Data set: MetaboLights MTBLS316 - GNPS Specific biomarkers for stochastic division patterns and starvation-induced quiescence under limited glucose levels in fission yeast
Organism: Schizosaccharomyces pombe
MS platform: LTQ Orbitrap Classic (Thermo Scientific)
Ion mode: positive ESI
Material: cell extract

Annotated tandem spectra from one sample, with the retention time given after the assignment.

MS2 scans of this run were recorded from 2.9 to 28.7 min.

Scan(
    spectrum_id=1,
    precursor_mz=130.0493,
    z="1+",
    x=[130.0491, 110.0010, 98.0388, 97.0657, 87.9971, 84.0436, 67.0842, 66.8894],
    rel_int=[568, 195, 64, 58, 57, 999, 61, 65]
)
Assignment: Ion C5H8NO3+, likely [M+H]+ of C5H7NO3; structure open. It comes off at 8.5 min.
Peaks: 130.0491 C5H8NO3+ precursor; 84.0436 C4H6NO+ (CH2O2 lost)
Possible structures for C5H7NO3 [M+H]+ (probability): Pyroglutamic acid, O=C1CCC(C(=O)O)N1, p=0.15; none of these, p=0.85

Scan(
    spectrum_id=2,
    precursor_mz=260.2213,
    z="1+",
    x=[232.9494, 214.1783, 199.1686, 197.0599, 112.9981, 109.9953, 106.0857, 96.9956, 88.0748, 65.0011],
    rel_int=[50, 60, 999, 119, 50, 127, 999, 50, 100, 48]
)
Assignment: Ion C14H30NO3+, likely [M+H]+ of C14H29NO3; structure open. Likely class: Fatty Acyls. It comes off at 3.4 min.
Peaks: 214.1783 C12H24NO2+ (C2H6O lost); 199.1686 C12H23O2+ (C2H7NO lost); 106.0857 C4H12NO2+ (C10H18O lost); 88.0748 C4H10NO+ (C10H20O2 lost); 65.0011 C4HO+ (C10H29NO2 lost)
Possible structures for C14H29NO3 [M+H]+ (probability): N,N-bis(2-hydroxyethyl)decanamide, CCCCCCCCCC(=O)N(CCO)CCO, p=0.32; none of these, p=0.68

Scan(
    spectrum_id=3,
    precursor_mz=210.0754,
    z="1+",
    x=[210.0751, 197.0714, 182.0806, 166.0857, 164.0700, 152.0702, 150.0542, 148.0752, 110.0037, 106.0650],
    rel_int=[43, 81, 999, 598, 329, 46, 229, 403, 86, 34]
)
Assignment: Ion C10H12NO4+, likely [M+H]+ of C10H11NO4; structure open. It comes off at 13.4 min.
Peaks: 210.0751 C10H12NO4+ precursor; 182.0806 C9H12NO3+ (CO lost); 166.0857 C9H12NO2+ (CO2 lost); 164.0700 C9H10NO2+ (CH2O2 lost); 152.0702 C8H10NO2+ (C2H2O2 lost); 150.0542 C8H8NO2+ (C2H4O2 lost); 148.0752 C9H10NO+ (CH2O3 lost)

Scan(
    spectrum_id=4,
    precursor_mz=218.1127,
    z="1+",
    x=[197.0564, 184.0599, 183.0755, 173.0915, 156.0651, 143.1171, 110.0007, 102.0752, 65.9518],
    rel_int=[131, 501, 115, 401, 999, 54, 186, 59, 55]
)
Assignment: Ion C8H16N3O4+, likely [M+H]+ of C8H15N3O4; structure open. Likely class: Carboxylic acids and derivatives. It comes off at 8.6 min.
Peaks: 183.0755 C8H11N2O3+ (H2O + NH3 lost); 173.0915 C7H13N2O3+ (CH3NO lost); 156.0651 C7H10NO3+ (CH6N2O lost); 143.1171 C7H15N2O+ (CHNO3 lost)
Possible structures for C8H15N3O4 [M+H]+ (probability): Alanyl-l-glutamine, CC(N)C(=O)NC(CCC(N)=O)C(=O)O, p=0.06; CC(NC(CCC(N)=O)C(=O)O)C(N)=O, p=0.05; none of these, p=0.89

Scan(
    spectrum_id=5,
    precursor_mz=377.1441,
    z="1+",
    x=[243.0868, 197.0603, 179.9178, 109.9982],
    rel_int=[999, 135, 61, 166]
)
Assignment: Riboflavin, Cc1cc2nc3c(=O)[nH]c(=O)nc-3n(CC(O)C(O)C(O)CO)c2cc1C; C17H20N4O6, [M+H]+. No standard was run. Likely class: Pteridines and derivatives. It comes off at 6.4 min.
Peaks: 109.9982 C3N3O2+
Possible structures for C17H20N4O6 [M+H]+ (probability): Riboflavin, Cc1cc2nc3c(=O)[nH]c(=O)nc-3n(CC(O)C(O)C(O)CO)c2cc1C, p=0.93; none of these, p=0.07

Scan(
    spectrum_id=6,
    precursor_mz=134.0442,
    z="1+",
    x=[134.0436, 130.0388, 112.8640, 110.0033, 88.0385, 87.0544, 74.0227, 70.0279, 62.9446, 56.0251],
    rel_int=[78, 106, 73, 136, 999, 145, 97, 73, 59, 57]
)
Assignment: Ion C4H8NO4+, likely [M+H]+ of C4H7NO4; structure open. Likely class: Carboxylic acids and derivatives. It comes off at 12.6 min.
Peaks: 134.0436 C4H8NO4+ precursor; 88.0385 C3H6NO2+ (CH2O2 lost); 74.0227 C2H4NO2+ (C2H4O2 lost); 70.0279 C3H4NO+ (CH2O2 + H2O lost)
Possible structures for C4H7NO4 [M+H]+ (probability): Aspartic acid, NC(CC(=O)O)C(=O)O, p=0.49; 3-amino-2-hydroxy-4-oxobutanoic acid, NC(C=O)C(O)C(=O)O (in silico), p=0.04; 2-amino-4,4-dihydroxybut-3-enoic acid, NC(C=C(O)O)C(=O)O, p=0.04; none of these, p=0.43

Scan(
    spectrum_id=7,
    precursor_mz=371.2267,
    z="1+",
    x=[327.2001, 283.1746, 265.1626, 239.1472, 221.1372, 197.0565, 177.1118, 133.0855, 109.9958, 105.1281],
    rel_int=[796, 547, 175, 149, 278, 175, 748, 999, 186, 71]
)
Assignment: Composition C16H35O9+; not identified further. Likely class: Organooxygen compounds. It comes off at 3.8 min.
Peaks: 327.2001 C14H31O8+ (C2H4O lost); 283.1746 C12H27O7+ (C4H8O2 lost); 265.1626 C12H25O6+ (C4H10O3 lost); 239.1472 C10H23O6+ (C6H12O3 lost); 221.1372 C10H21O5+ (C6H14O4 lost); 177.1118 C8H17O4+ (C8H18O5 lost); 133.0855 C6H13O3+

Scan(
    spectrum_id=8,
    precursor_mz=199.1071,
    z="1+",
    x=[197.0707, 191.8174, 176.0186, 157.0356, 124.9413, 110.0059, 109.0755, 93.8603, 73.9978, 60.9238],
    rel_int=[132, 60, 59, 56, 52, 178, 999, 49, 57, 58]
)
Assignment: Ion C9H15N2O3+, likely [M+H]+ of C9H14N2O3; structure open. It comes off at 24.5 min.
Peaks: 109.0755 C6H9N2+ (C3H6O3 lost)

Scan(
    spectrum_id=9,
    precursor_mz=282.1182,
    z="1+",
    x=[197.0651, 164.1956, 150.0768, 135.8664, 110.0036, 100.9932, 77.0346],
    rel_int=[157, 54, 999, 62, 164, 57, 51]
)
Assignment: Composition C11H16N5O4+; not identified further. It comes off at 12.4 min.
Peaks: 150.0768 C6H8N5+ (C5H8O4 lost)

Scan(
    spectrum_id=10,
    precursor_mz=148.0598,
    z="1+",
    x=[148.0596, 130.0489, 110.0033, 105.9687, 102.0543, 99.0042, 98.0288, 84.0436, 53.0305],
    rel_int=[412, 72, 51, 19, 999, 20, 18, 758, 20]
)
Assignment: glutamic acid, NC(CCC(=O)O)C(=O)O; C5H9NO4, [M+H]+. No standard was run. Likely class: Carboxylic acids and derivatives. It comes off at 12.3 min.
Peaks: 148.0596 C5H10NO4+ precursor; 130.0489 C5H8NO3+ (H2O lost); 102.0543 C4H8NO2+ (CH2O2 lost); 84.0436 C4H6NO+ (CH2O2 + H2O lost)
Possible structures for C5H9NO4 [M+H]+ (probability): glutamic acid, NC(CCC(=O)O)C(=O)O, p=0.91; none of these, p=0.09

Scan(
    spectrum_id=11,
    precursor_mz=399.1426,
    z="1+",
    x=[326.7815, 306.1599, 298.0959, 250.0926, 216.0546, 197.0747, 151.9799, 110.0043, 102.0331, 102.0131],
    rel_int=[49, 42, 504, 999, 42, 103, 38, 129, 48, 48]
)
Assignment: Composition C15H23N6O5S+; not identified further. Likely class: 5'-deoxyribonucleosides. It comes off at 14.7 min.
Peaks: 298.0959 C11H16N5O3S+ (C4H7NO2 lost); 250.0926 C10H12N5O3+ (C5H11NO2S lost); 102.0331 C7H4N+

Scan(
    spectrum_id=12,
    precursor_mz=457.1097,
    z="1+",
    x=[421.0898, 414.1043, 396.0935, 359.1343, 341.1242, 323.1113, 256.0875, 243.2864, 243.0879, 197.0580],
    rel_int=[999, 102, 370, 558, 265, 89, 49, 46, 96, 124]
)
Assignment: [M+H]+ of flavin mononucleotide (C17H21N4O9P); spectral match. Cc1cc2nc3c(O)nc(=O)nc-3n(CC(O)C(O)C(O)COP(=O)(O)O)c2cc1C. Class: Flavin nucleotides. It comes off at 9.1 min.
Peaks: 421.0898 C17H18N4O7P+ (2 H2O lost); 396.0935 C16H19N3O7P+ (CH3NO2 lost); 359.1343 C17H19N4O5+ from *CC(O)C(O)C(O)Cn1c2nc(=O)nc(O)c-2nc2cc(C)c(C)cc21; 341.1242 C15H22N2O5P+ (C2N2O4 lost)

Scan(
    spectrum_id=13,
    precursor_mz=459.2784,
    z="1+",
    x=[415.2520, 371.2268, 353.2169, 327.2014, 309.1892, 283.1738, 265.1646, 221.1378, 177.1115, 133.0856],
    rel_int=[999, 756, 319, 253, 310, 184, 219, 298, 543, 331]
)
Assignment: Level 3: C20H42O11 | [M+H]+ | decaethylene glycol or isomer | OCCOCCOCCOCCOCCOCCOCCOCCOCCOCCO. Belongs to Organic oxygen compounds / Organooxygen compounds. It comes off at 3.8 min.
Peaks: 415.2520 C18H39O10+ (C2H4O lost); 371.2268 C16H35O9+ (C4H8O2 lost); 353.2169 C16H33O8+ (C4H10O3 lost); 327.2014 C14H31O8+ (C6H12O3 lost); 309.1892 C14H29O7+ (C6H14O4 lost); 283.1738 C12H27O7+ (C8H16O4 lost); 265.1646 C12H25O6+ (C8H18O5 lost); 221.1378 C10H21O5+; 177.1115 C8H17O4+; 133.0856 C6H13O3+

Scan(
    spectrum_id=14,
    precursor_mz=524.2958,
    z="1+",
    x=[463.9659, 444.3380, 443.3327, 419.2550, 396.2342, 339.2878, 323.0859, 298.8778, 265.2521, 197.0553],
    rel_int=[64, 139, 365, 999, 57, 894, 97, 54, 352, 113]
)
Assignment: Composition C24H47NO9P+; not identified further. Likely class: Glycerophospholipids. It comes off at 3.4 min.
Peaks: 419.2550 C21H40O6P+ (C3H7NO3 lost); 339.2878 C21H39O3+ (C3H8NO6P lost); 323.0859 C12H20O8P+; 265.2521 C18H33O+

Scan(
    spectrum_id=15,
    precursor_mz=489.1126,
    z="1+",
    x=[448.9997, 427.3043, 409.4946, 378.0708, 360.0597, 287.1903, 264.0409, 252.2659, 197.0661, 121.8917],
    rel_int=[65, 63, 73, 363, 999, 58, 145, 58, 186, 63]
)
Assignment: Composition C14H27N4O11P2+; not identified further. Likely class: Pyrimidine nucleotides. It comes off at 13.0 min.

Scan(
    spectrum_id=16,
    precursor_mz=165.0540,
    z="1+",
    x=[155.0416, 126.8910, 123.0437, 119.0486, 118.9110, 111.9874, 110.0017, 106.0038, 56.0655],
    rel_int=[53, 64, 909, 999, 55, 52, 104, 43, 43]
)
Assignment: Composition C9H9O3+; not identified further. It comes off at 10.3 min.
Peaks: 123.0437 C7H7O2+ (C2H2O lost); 119.0486 C8H7O+ (CH2O2 lost)

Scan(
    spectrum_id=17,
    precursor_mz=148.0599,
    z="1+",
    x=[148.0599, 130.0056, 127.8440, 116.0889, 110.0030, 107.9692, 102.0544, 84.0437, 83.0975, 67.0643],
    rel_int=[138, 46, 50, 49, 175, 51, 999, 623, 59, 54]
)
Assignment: Ion C5H10NO4+, likely [M+H]+ of C5H9NO4; structure open. Likely class: Carboxylic acids and derivatives. It comes off at 11.9 min.
Peaks: 148.0599 C5H10NO4+ precursor; 102.0544 C4H8NO2+ (CH2O2 lost); 84.0437 C4H6NO+ (CH2O2 + H2O lost)
Possible structures for C5H9NO4 [M+H]+ (probability): glutamic acid, NC(CCC(=O)O)C(=O)O, p=0.30; threo-beta-Methylaspartic acid, CC(C(=O)O)C(N)C(=O)O, p=0.07; 4-Hydroxyglutamate semialdehyde, NC(CC(O)C=O)C(=O)O, p=0.04; none of these, p=0.59

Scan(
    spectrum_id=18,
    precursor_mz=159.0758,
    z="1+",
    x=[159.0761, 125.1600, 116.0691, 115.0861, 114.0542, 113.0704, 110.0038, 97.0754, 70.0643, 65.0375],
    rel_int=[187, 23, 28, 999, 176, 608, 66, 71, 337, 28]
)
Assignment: Ion C6H11N2O3+, likely [M+H]+ of C6H10N2O3; structure open. Likely class: Carboxylic acids and derivatives. It comes off at 13.3 min.
Peaks: 159.0761 C6H11N2O3+ precursor; 115.0861 C5H11N2O+ (CO2 lost); 114.0542 C5H8NO2+ (CH3NO lost); 113.0704 C5H9N2O+ (CH2O2 lost); 97.0754 C5H9N2+ (CH2O3 lost); 70.0643 C4H8N+ (C2H3NO3 lost)
Possible structures for C6H10N2O3 [M+H]+ (probability): 3-amino-2-oxopiperidine-1-carboxylic acid, NC1CCCN(C(=O)O)C1=O, p=0.09; 2-oxo-1,3-diazepane-4-carboxylic acid, O=C1NCCCC(C(=O)O)N1, p=0.05; none of these, p=0.86
